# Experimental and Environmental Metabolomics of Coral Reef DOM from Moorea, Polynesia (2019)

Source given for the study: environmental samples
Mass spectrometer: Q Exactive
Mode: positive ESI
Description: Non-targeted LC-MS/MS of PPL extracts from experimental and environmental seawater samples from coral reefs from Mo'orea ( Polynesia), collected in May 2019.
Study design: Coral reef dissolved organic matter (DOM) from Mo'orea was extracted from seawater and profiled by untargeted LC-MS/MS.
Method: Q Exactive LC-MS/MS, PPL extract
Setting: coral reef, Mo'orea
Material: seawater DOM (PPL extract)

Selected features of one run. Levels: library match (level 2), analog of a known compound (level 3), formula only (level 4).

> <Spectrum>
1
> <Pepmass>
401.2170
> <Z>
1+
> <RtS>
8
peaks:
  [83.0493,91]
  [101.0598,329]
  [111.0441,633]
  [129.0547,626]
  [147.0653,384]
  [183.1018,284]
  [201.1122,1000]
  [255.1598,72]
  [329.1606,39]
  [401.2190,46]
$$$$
Ion formula C20H33O8+; adduct and structure open. Likely class: Carboxylic acids and derivatives.
Assigned peaks: 401.2190 C20H33O8+ precursor; 255.1598 C14H23O4+; 201.1122 C10H17O4+; 183.1018 C10H15O3+; 147.0653 C6H11O4+; 129.0547 C6H9O3+; 111.0441 C6H7O2+; 101.0598 C5H9O2+; 83.0493 C5H7O+

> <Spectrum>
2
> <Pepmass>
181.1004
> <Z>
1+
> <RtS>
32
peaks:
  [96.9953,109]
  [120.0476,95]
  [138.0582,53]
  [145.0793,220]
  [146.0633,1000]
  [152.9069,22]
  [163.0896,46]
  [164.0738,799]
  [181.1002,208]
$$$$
Ion C6H17N2O2S+, likely [M+H]+ of C6H16N2O2S; structure open.
Assigned peaks: 181.1002 C6H17N2O2S+ precursor; 164.0738 C6H14NO2S+ (NH3 lost); 163.0896 C6H15N2OS+ (H2O lost); 146.0633 C6H12NOS+ (H2O + NH3 lost); 145.0793 C6H13N2S+ (2 H2O lost); 138.0582 C4H12NO2S+ (C2H5N lost); 120.0476 C4H10NOS+ (C2H7NO lost)

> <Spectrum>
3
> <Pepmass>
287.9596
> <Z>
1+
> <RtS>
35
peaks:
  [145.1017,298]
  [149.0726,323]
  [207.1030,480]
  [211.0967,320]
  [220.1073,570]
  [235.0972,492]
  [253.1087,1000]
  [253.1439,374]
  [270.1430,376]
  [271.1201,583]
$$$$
No confident match or formula.

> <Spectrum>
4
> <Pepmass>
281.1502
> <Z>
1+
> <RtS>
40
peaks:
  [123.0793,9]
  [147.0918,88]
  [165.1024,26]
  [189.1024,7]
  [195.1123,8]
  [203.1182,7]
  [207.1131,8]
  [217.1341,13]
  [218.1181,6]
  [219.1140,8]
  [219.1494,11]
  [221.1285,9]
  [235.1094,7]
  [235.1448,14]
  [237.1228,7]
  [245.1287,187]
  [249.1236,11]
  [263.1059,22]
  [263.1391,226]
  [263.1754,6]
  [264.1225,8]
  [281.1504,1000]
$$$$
Ion formula C14H21N2O4+; adduct and structure open.
Assigned peaks: 281.1504 C14H21N2O4+ precursor; 263.1391 C14H19N2O3+ (H2O lost); 249.1236 C13H17N2O3+ (CH4O lost); 245.1287 C14H17N2O2+ (2 H2O lost); 235.1448 C13H19N2O2+ (CH2O2 lost); 221.1285 C12H17N2O2+ (C2H4O2 lost); 219.1494 C13H19N2O+ (CH2O3 lost); 217.1341 C13H17N2O+ (CH2O2 + H2O lost); 165.1024 C9H13N2O+; 147.0918 C9H11N2+

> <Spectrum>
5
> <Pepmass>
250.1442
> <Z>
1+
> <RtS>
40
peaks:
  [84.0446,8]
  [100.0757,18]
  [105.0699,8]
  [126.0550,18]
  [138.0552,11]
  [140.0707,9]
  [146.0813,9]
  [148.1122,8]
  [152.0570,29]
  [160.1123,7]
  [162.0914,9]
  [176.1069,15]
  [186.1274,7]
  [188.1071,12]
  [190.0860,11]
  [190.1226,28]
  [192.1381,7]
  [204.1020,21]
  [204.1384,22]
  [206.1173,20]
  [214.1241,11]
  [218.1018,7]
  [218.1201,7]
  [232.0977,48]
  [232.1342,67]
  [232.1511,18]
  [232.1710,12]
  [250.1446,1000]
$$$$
Ion formula C14H20NO3+; adduct and structure open.
Assigned peaks: 250.1446 C14H20NO3+ precursor; 232.1342 C14H18NO2+ (H2O lost); 206.1173 C12H16NO2+ (C2H4O lost); 204.1384 C13H18NO+ (CH2O2 lost); 204.1020 C12H14NO2+ (C2H6O lost); 192.1381 C12H18NO+ (C2H2O2 lost); 190.1226 C12H16NO+ (C2H4O2 lost); 190.0860 C11H12NO2+ (C3H8O lost); 188.1071 C12H14NO+ (C2H6O2 lost); 186.1274 C13H16N+ (CH2O2 + H2O lost); 176.1069 C11H14NO+ (C3H6O2 lost); 162.0914 C10H12NO+ (C4H8O2 lost); 160.1123 C11H14N+ (C3H6O3 lost); 148.1122 C10H14N+; 146.0813 C6H12NO3+; 140.0707 C7H10NO2+; 138.0552 C7H8NO2+; 126.0550 C6H8NO2+; 105.0699 C8H9+; 100.0757 C5H10NO+; 84.0446 C4H6NO+

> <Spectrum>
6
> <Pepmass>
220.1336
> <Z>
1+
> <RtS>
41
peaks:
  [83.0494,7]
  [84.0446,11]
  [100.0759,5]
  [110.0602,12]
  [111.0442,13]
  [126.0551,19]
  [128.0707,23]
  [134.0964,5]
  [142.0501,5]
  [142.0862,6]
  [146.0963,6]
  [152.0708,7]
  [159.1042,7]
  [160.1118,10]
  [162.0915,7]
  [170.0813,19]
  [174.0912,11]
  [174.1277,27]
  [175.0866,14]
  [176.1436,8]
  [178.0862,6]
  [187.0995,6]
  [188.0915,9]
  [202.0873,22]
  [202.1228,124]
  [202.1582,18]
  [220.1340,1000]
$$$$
Ion formula C13H18NO2+; adduct and structure open.
Assigned peaks: 220.1340 C13H18NO2+ precursor; 202.1228 C13H16NO+ (H2O lost); 178.0862 C10H12NO2+ (C3H6 lost); 176.1436 C12H18N+ (CO2 lost); 174.1277 C12H16N+ (CH2O2 lost); 174.0912 C11H12NO+ (C2H6O lost); 162.0915 C10H12NO+ (C3H6O lost); 160.1118 C11H14N+ (C2H4O2 lost); 152.0708 C8H10NO2+ (C5H8 lost); 146.0963 C10H12N+ (C3H6O2 lost); 142.0862 C7H12NO2+ (C6H6 lost); 134.0964 C9H12N+ (C4H6O2 lost); 128.0707 C6H10NO2+ (C7H8 lost); 126.0551 C6H8NO2+ (C7H10 lost); 111.0442 C6H7O2+; 110.0602 C6H8NO+; 100.0759 C5H10NO+; 84.0446 C4H6NO+; 83.0494 C5H7O+

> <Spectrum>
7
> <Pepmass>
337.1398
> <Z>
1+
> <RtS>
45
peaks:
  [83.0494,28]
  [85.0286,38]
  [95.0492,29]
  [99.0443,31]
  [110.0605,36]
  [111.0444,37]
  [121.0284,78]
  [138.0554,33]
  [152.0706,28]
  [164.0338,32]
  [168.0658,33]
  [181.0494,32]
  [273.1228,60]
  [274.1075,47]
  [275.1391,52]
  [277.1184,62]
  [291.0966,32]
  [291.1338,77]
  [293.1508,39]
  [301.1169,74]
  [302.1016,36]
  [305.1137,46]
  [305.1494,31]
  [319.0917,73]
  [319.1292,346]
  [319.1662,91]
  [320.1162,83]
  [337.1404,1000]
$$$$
Ion C16H21N2O6+, likely [M+H]+ of C16H20N2O6; structure open.
Assigned peaks: 337.1404 C16H21N2O6+ precursor; 319.1292 C16H19N2O5+ (H2O lost); 305.1137 C15H17N2O5+ (CH4O lost); 302.1016 C16H16NO5+ (H2O + NH3 lost); 293.1508 C15H21N2O4+ (CO2 lost); 291.1338 C15H19N2O4+ (CH2O2 lost); 277.1184 C14H17N2O4+ (C2H4O2 lost); 275.1391 C15H19N2O3+ (CH2O3 lost); 274.1075 C15H16NO4+ (CH5NO2 lost); 273.1228 C15H17N2O3+ (CH2O2 + H2O lost); 181.0494 C9H9O4+; 168.0658 C8H10NO3+; 164.0338 C8H6NO3+; 152.0706 C8H10NO2+; 138.0554 C7H8NO2+; 121.0284 C7H5O2+; 111.0444 C6H7O2+; 110.0605 C6H8NO+; 99.0443 C5H7O2+; 95.0492 C6H7O+; 85.0286 C4H5O2+; 83.0494 C5H7O+

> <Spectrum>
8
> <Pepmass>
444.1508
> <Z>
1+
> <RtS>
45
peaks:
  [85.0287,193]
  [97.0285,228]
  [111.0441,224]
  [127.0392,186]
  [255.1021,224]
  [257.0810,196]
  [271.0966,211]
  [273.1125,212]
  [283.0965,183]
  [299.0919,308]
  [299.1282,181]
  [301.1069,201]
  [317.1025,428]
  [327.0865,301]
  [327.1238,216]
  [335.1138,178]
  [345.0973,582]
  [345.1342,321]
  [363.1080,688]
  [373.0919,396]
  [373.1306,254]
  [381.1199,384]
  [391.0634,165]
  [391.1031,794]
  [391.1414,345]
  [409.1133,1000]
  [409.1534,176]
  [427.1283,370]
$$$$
Ion C19H26NO11+, likely [M+NH4]+ of C19H22O11; structure open.
Assigned peaks: 409.1133 C19H21O10+ (H2O + NH3 lost); 391.1031 C19H19O9+ (2 H2O + NH3 lost); 373.0919 C19H17O8+ (H9NO3 lost); 363.1080 C18H19O8+ (CH7NO3 lost); 345.0973 C18H17O7+ (CH9NO4 lost); 335.1138 C17H19O7+; 327.0865 C18H15O6+; 317.1025 C17H17O6+; 301.1069 C17H17O5+; 299.1282 C18H19O4+; 299.0919 C17H15O5+; 283.0965 C17H15O4+; 273.1125 C16H17O4+; 271.0966 C16H15O4+; 255.1021 C16H15O3+; 127.0392 C6H7O3+; 111.0441 C6H7O2+; 97.0285 C5H5O2+; 85.0287 C4H5O2+

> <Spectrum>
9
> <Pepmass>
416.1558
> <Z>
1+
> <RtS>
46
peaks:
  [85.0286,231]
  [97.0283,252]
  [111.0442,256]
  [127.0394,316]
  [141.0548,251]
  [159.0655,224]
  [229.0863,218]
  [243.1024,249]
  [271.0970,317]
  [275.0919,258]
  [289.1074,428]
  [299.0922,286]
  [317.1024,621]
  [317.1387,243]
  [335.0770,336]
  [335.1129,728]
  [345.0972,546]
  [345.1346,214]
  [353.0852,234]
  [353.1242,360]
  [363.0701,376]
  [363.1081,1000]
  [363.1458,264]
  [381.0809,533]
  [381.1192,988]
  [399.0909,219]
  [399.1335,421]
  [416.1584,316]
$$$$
Ion C18H26NO10+, likely [M+NH4]+ of C18H22O10; structure open.
Assigned peaks: 416.1584 C18H26NO10+ precursor; 381.1192 C18H21O9+ (H2O + NH3 lost); 363.1081 C18H19O8+ (2 H2O + NH3 lost); 353.1242 C17H21O8+ (CH5NO2 lost); 345.0972 C18H17O7+ (H9NO3 lost); 335.1129 C17H19O7+ (CH7NO3 lost); 335.0770 C16H15O8+ (C2H11NO2 lost); 317.1024 C17H17O6+ (CH9NO4 lost); 299.0922 C17H15O5+; 289.1074 C16H17O5+; 275.0919 C15H15O5+; 271.0970 C16H15O4+; 243.1024 C15H15O3+; 159.0655 C7H11O4+; 141.0548 C7H9O3+; 127.0394 C6H7O3+; 111.0442 C6H7O2+; 97.0283 C5H5O2+; 85.0286 C4H5O2+

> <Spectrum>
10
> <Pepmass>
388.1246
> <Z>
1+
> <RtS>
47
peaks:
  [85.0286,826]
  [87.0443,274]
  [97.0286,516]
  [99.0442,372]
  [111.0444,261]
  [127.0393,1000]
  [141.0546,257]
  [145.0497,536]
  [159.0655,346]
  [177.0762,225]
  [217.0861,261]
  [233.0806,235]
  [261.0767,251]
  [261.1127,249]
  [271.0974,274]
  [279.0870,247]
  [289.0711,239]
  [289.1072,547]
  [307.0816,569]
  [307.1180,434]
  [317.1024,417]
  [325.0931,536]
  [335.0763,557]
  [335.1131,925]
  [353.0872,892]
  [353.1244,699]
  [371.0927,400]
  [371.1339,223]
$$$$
Ion C16H22NO10+, likely [M+NH4]+ of C16H18O10; structure open.
Assigned peaks: 353.0872 C16H17O9+ (H2O + NH3 lost); 335.0763 C16H15O8+ (2 H2O + NH3 lost); 325.0931 C15H17O8+ (CH5NO2 lost); 307.0816 C15H15O7+ (CH7NO3 lost); 289.0711 C15H13O6+ (CH9NO4 lost); 279.0870 C14H15O6+; 261.1127 C15H17O4+; 261.0767 C14H13O5+; 233.0806 C13H13O4+; 217.0861 C13H13O3+; 177.0762 C7H13O5+; 159.0655 C7H11O4+; 145.0497 C6H9O4+; 141.0546 C7H9O3+; 127.0393 C6H7O3+; 111.0444 C6H7O2+; 99.0442 C5H7O2+; 97.0286 C5H5O2+; 87.0443 C4H7O2+; 85.0286 C4H5O2+

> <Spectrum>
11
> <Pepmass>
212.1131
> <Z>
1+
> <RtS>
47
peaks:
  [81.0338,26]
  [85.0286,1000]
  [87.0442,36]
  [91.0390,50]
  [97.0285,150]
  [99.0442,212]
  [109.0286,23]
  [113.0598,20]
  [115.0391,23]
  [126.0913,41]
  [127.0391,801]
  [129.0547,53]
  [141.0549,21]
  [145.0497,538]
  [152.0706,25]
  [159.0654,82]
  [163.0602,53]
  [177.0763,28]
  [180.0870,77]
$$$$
Ion C7H18NO6+, likely [M+NH4]+ of C7H14O6; structure open.
Assigned peaks: 180.0870 C6H14NO5+ (CH4O lost); 163.0602 C6H11O5+ (CH7NO lost); 159.0654 C7H11O4+ (2 H2O + NH3 lost); 145.0497 C6H9O4+ (CH9NO2 lost); 129.0547 C6H9O3+ (CH9NO3 lost); 127.0391 C6H7O3+ (CH11NO3 lost); 99.0442 C5H7O2+; 97.0285 C5H5O2+; 91.0390 C3H7O3+; 85.0286 C4H5O2+

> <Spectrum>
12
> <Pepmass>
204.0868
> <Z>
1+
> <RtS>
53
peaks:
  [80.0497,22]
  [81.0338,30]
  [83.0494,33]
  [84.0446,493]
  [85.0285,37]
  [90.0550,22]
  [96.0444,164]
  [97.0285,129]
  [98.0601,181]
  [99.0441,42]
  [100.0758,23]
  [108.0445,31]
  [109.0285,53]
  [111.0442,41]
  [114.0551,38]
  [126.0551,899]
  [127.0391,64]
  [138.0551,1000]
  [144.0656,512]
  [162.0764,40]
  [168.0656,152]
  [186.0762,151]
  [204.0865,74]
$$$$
[M+H-H2O]+ of N-acetylglucosamine (C8H15NO6); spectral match. CC(O)=NC1C(O)OC(CO)C(O)C1O Ambiguous: N-Acetyl-D-Mannosamine (CC(=O)NC(C=O)C(O)C(O)C(O)CO) fits too.
Assigned peaks: 204.0865 C8H14NO5+ precursor; 186.0762 C8H12NO4+ (H2O lost); 168.0656 C8H10NO3+ (2 H2O lost); 162.0764 C6H12NO4+ (C2H2O lost); 144.0656 C6H10NO3+ (C2H4O2 lost); 138.0551 C7H8NO2+ (CH6O3 lost); 127.0391 C6H7O3+ (C2H7NO2 lost); 126.0551 C6H8NO2+ (C2H6O3 lost); 114.0551 C5H8NO2+ (C3H6O3 lost); 109.0285 C6H5O2+ (C2H9NO3 lost); 108.0445 C6H6NO+ (C2H8O4 lost); 99.0441 C5H7O2+; 98.0601 C5H8NO+; 97.0285 C5H5O2+; 96.0444 C5H6NO+; 84.0446 C4H6NO+; 81.0338 C5H5O+; 80.0497 C5H6N+

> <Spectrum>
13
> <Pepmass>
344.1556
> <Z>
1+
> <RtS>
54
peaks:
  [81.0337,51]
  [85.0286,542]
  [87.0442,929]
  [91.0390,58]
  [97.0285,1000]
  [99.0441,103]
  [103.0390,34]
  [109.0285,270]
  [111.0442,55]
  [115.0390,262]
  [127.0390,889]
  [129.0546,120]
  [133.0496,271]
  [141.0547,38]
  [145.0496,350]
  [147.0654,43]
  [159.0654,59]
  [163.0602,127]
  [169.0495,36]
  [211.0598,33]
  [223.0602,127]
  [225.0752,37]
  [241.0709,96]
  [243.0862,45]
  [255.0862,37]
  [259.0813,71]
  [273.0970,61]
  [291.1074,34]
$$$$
Ion C12H26NO10+, likely [M+NH4]+ of C12H22O10; structure open.
Assigned peaks: 273.0970 C12H17O7+ (H9NO3 lost); 259.0813 C11H15O7+ (CH11NO3 lost); 243.0862 C11H15O6+; 241.0709 C11H13O6+; 163.0602 C6H11O5+; 159.0654 C7H11O4+; 147.0654 C6H11O4+; 145.0496 C6H9O4+; 133.0496 C5H9O4+; 129.0546 C6H9O3+; 127.0390 C6H7O3+; 115.0390 C5H7O3+; 111.0442 C6H7O2+; 109.0285 C6H5O2+; 99.0441 C5H7O2+; 97.0285 C5H5O2+; 91.0390 C3H7O3+; 87.0442 C4H7O2+; 85.0286 C4H5O2+; 81.0337 C5H5O+

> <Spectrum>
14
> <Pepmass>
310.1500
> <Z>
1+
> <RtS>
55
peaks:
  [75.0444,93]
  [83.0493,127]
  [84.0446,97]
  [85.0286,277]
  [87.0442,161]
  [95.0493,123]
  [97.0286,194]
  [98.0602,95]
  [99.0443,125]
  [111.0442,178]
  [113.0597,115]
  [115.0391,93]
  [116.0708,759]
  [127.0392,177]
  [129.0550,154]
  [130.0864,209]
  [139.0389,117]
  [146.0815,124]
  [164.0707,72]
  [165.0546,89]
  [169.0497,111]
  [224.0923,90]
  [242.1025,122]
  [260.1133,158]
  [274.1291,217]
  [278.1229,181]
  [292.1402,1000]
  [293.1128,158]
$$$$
Ion formula C12H24NO8+; adduct and structure open.
Assigned peaks: 292.1402 C12H22NO7+ (H2O lost); 278.1229 C11H20NO7+ (CH4O lost); 274.1291 C12H20NO6+ (2 H2O lost); 260.1133 C11H18NO6+ (CH6O2 lost); 242.1025 C11H16NO5+ (CH8O3 lost); 224.0923 C11H14NO4+ (CH10O4 lost); 169.0497 C8H9O4+; 165.0546 C9H9O3+; 164.0707 C9H10NO2+; 146.0815 C6H12NO3+; 139.0389 C7H7O3+; 130.0864 C6H12NO2+; 129.0550 C6H9O3+; 127.0392 C6H7O3+; 116.0708 C5H10NO2+; 115.0391 C5H7O3+; 113.0597 C6H9O2+; 111.0442 C6H7O2+; 99.0443 C5H7O2+; 98.0602 C5H8NO+; 97.0286 C5H5O2+; 95.0493 C6H7O+; 87.0442 C4H7O2+; 85.0286 C4H5O2+; 84.0446 C4H6NO+; 83.0493 C5H7O+; 75.0444 C3H7O2+

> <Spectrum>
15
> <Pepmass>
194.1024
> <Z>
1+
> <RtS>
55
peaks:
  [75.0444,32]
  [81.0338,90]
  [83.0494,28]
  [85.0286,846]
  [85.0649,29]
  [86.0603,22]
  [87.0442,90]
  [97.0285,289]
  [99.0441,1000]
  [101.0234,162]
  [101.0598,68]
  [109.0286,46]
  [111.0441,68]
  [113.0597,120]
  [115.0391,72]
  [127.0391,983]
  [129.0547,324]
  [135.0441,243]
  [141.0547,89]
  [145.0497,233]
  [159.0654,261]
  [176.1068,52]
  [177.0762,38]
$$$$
Ion C7H16NO5+, likely [M+NH4]+ of C7H12O5; structure open.
Assigned peaks: 159.0654 C7H11O4+ (H2O + NH3 lost); 145.0497 C6H9O4+ (CH7NO lost); 141.0547 C7H9O3+ (2 H2O + NH3 lost); 129.0547 C6H9O3+ (CH7NO2 lost); 127.0391 C6H7O3+ (CH9NO2 lost); 115.0391 C5H7O3+ (C2H9NO2 lost); 113.0597 C6H9O2+ (CH7NO3 lost); 111.0441 C6H7O2+ (CH9NO3 lost); 109.0286 C6H5O2+ (CH11NO3 lost); 101.0598 C5H9O2+ (C2H7NO3 lost); 101.0234 C4H5O3+ (C3H11NO2 lost); 99.0441 C5H7O2+ (C2H9NO3 lost); 97.0285 C5H5O2+ (C2H11NO3 lost); 87.0442 C4H7O2+; 85.0286 C4H5O2+; 81.0338 C5H5O+

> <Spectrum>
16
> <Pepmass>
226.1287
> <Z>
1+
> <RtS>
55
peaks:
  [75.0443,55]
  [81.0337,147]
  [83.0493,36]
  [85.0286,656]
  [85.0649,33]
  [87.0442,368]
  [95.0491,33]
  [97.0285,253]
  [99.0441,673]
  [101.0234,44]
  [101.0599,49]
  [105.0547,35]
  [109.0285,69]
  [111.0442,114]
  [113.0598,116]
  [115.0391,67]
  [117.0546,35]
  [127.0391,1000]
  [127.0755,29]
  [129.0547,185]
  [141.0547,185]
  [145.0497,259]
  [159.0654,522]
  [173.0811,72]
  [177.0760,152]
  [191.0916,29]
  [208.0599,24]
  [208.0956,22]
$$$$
Ion C8H20NO6+, likely [M+NH4]+ of C8H16O6; structure open. Likely class: Organooxygen compounds.
Assigned peaks: 177.0760 C7H13O5+ (CH7NO lost); 173.0811 C8H13O4+ (2 H2O + NH3 lost); 159.0654 C7H11O4+ (CH9NO2 lost); 145.0497 C6H9O4+ (C2H11NO2 lost); 141.0547 C7H9O3+ (CH11NO3 lost); 129.0547 C6H9O3+ (C2H11NO3 lost); 127.0391 C6H7O3+ (C2H13NO3 lost); 115.0391 C5H7O3+; 113.0598 C6H9O2+; 111.0442 C6H7O2+; 109.0285 C6H5O2+; 101.0599 C5H9O2+; 101.0234 C4H5O3+; 99.0441 C5H7O2+; 97.0285 C5H5O2+; 87.0442 C4H7O2+; 85.0286 C4H5O2+; 81.0337 C5H5O+; 75.0443 C3H7O2+

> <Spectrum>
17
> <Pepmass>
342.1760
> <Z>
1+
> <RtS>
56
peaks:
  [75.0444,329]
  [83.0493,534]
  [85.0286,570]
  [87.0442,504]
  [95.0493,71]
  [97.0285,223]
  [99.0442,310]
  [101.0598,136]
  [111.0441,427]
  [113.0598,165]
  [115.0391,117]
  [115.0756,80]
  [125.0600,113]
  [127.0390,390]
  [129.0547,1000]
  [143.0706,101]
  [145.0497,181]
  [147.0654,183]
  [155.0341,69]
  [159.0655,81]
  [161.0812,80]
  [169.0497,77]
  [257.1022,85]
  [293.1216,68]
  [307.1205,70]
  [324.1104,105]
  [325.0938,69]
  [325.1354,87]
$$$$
Ion C13H28NO9+, likely [M+NH4]+ of C13H24O9; structure open.
Assigned peaks: 257.1022 C12H17O6+ (CH11NO3 lost); 169.0497 C8H9O4+; 161.0812 C7H13O4+; 159.0655 C7H11O4+; 155.0341 C7H7O4+; 147.0654 C6H11O4+; 145.0497 C6H9O4+; 143.0706 C7H11O3+; 129.0547 C6H9O3+; 127.0390 C6H7O3+; 125.0600 C7H9O2+; 115.0756 C6H11O2+; 115.0391 C5H7O3+; 113.0598 C6H9O2+; 111.0441 C6H7O2+; 101.0598 C5H9O2+; 99.0442 C5H7O2+; 97.0285 C5H5O2+; 95.0493 C6H7O+; 87.0442 C4H7O2+; 85.0286 C4H5O2+; 83.0493 C5H7O+; 75.0444 C3H7O2+

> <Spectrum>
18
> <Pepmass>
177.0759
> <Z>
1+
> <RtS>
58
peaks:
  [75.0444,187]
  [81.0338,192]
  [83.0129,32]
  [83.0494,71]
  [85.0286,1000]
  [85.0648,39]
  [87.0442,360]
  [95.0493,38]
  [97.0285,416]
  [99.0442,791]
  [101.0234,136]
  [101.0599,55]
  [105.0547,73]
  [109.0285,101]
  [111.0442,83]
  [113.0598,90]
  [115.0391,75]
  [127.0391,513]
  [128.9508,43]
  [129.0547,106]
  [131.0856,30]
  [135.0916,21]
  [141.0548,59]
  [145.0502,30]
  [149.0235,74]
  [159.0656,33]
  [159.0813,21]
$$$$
Ion formula C7H13O5+; adduct and structure open. Possibly formed in the source. May be an in-source fragment of 16.
Assigned peaks: 141.0548 C7H9O3+ (2 H2O lost); 129.0547 C6H9O3+ (CH4O2 lost); 127.0391 C6H7O3+ (CH6O2 lost); 115.0391 C5H7O3+ (C2H6O2 lost); 113.0598 C6H9O2+ (CH2O2 + H2O lost); 111.0442 C6H7O2+ (CH6O3 lost); 109.0285 C6H5O2+ (CH8O3 lost); 105.0547 C4H9O3+ (C3H4O2 lost); 101.0599 C5H9O2+ (C2H4O3 lost); 101.0234 C4H5O3+ (C3H8O2 lost); 99.0442 C5H7O2+ (C2H6O3 lost); 97.0285 C5H5O2+ (C2H8O3 lost); 87.0442 C4H7O2+ (C3H6O3 lost); 85.0286 C4H5O2+ (C3H8O3 lost); 83.0494 C5H7O+ (C2H6O4 lost); 81.0338 C5H5O+ (C2H8O4 lost); 75.0444 C3H7O2+

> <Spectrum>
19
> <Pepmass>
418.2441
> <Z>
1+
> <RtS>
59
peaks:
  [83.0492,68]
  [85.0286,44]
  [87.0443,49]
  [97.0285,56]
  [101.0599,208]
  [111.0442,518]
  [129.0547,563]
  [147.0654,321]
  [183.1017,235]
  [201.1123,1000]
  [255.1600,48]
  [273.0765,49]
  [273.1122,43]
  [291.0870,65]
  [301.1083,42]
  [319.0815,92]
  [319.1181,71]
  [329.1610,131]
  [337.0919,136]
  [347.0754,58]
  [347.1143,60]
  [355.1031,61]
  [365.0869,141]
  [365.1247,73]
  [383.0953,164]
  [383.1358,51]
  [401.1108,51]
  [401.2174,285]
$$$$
Ion formula C20H36NO8+; adduct and structure open.
Assigned peaks: 401.2174 C20H33O8+ (NH3 lost); 255.1600 C14H23O4+; 201.1123 C10H17O4+; 183.1017 C10H15O3+; 147.0654 C6H11O4+; 129.0547 C6H9O3+; 111.0442 C6H7O2+; 101.0599 C5H9O2+; 97.0285 C5H5O2+; 87.0443 C4H7O2+; 85.0286 C4H5O2+; 83.0492 C5H7O+

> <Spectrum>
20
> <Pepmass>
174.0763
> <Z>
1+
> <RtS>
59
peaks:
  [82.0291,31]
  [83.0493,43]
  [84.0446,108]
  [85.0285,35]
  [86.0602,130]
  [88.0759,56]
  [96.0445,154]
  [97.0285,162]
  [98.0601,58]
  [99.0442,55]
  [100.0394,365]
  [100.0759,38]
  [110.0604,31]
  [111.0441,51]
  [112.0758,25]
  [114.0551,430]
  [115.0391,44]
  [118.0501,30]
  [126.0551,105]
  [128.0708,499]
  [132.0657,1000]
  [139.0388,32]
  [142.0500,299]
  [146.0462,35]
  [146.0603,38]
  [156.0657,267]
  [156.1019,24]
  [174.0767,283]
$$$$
Ion C7H12NO4+, likely [M+H]+ of C7H11NO4; structure open.
Assigned peaks: 174.0767 C7H12NO4+ precursor; 156.0657 C7H10NO3+ (H2O lost); 142.0500 C6H8NO3+ (CH4O lost); 132.0657 C5H10NO3+ (C2H2O lost); 128.0708 C6H10NO2+ (CH2O2 lost); 126.0551 C6H8NO2+ (CH4O2 lost); 115.0391 C5H7O3+ (C2H5NO lost); 114.0551 C5H8NO2+ (C2H4O2 lost); 111.0441 C6H7O2+ (CH5NO2 lost); 100.0394 C4H6NO2+ (C3H6O2 lost); 99.0442 C5H7O2+ (C2H5NO2 lost); 98.0601 C5H8NO+ (C2H4O3 lost); 97.0285 C5H5O2+ (C2H7NO2 lost); 96.0445 C5H6NO+ (C2H6O3 lost); 88.0759 C4H10NO+ (C3H2O3 lost); 86.0602 C4H8NO+ (C3H4O3 lost); 84.0446 C4H6NO+ (C3H6O3 lost); 83.0493 C5H7O+ (C2H5NO3 lost)

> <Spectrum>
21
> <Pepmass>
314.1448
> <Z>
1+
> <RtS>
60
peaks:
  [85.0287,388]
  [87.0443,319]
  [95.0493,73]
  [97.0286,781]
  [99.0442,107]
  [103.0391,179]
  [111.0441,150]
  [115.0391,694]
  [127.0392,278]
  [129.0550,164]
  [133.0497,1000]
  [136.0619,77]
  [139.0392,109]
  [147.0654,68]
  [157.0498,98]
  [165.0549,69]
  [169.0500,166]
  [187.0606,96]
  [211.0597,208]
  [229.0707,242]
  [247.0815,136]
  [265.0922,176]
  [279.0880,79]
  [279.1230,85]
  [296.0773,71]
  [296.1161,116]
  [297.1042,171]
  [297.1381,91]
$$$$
Ion C11H24NO9+, likely [M+NH4]+ of C11H20O9; structure open. Likely class: Organooxygen compounds.
Assigned peaks: 265.0922 C10H17O8+ (CH7NO lost); 247.0815 C10H15O7+ (CH9NO2 lost); 229.0707 C10H13O6+ (CH11NO3 lost); 211.0597 C10H11O5+; 187.0606 C8H11O5+; 169.0500 C8H9O4+; 165.0549 C9H9O3+; 157.0498 C7H9O4+; 147.0654 C6H11O4+; 139.0392 C7H7O3+; 133.0497 C5H9O4+; 129.0550 C6H9O3+; 127.0392 C6H7O3+; 115.0391 C5H7O3+; 111.0441 C6H7O2+; 103.0391 C4H7O3+; 99.0442 C5H7O2+; 97.0286 C5H5O2+; 95.0493 C6H7O+; 87.0443 C4H7O2+; 85.0287 C4H5O2+

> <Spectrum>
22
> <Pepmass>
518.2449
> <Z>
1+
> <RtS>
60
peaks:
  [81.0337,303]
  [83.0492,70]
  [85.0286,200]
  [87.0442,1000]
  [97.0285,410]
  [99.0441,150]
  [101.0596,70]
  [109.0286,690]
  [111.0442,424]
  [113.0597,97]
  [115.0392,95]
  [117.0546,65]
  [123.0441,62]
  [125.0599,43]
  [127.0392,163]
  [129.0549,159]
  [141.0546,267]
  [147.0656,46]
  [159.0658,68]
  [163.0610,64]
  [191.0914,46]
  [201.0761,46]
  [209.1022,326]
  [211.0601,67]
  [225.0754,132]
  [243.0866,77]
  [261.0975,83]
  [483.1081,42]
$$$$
Ion C20H40NO14+, likely [M+NH4]+ of C20H36O14; structure open. Likely class: Organooxygen compounds.
Assigned peaks: 261.0975 C11H17O7+; 243.0866 C11H15O6+; 225.0754 C11H13O5+; 211.0601 C10H11O5+; 209.1022 C8H17O6+; 201.0761 C9H13O5+; 191.0914 C8H15O5+; 163.0610 C6H11O5+; 159.0658 C7H11O4+; 147.0656 C6H11O4+; 141.0546 C7H9O3+; 129.0549 C6H9O3+; 127.0392 C6H7O3+; 125.0599 C7H9O2+; 123.0441 C7H7O2+; 117.0546 C5H9O3+; 115.0392 C5H7O3+; 113.0597 C6H9O2+; 111.0442 C6H7O2+; 109.0286 C6H5O2+; 101.0596 C5H9O2+; 99.0441 C5H7O2+; 97.0285 C5H5O2+; 87.0442 C4H7O2+; 85.0286 C4H5O2+; 83.0492 C5H7O+; 81.0337 C5H5O+
